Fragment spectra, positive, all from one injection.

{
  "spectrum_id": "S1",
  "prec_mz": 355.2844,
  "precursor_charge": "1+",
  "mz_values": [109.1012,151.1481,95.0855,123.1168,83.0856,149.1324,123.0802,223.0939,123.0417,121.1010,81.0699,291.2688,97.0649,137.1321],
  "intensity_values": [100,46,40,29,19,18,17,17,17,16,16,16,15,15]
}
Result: Main product ions: 151.1481 C11H19+, 109.1012 C8H13+, 95.0855 C7H11+. Likely formula C21H38O4 ([M+H]+, ion C21H39O4+). It comes off at 352 s.

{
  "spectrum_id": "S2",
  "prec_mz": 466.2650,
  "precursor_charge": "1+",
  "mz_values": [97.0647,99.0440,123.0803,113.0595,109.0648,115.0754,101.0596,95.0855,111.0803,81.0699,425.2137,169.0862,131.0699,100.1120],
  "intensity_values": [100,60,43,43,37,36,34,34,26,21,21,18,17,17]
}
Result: Fragment formulas: 99.0440 C5H7O2+, 97.0647 C6H9O+. Likely formula C21H36O10 ([M+NH4]+, ion C21H40NO10+). It comes off at 367 s.

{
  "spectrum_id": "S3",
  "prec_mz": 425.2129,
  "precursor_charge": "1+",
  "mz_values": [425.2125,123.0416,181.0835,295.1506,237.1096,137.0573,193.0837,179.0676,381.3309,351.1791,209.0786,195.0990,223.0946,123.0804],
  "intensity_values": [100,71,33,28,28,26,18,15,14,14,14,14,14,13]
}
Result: Main product ions: 181.0835 C8H14NaO3+, 123.0416 C5H8NaO2+. Likely formula C20H34O8 ([M+Na]+, ion C20H34NaO8+). It comes off at 423 s.

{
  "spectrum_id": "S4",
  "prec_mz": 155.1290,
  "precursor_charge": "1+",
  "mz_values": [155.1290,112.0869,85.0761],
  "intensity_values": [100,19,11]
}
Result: Main product ions: 112.0869 C5H10N3+, 85.0761 C4H9N2+. Likely formula C7H14N4 ([M+H]+, ion C7H15N4+). It comes off at 496 s.

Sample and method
MS platform: Q Exactive
Method: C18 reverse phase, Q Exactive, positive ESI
Run type: blank
Project: Lab ETNP 2017 and 2018
Accession: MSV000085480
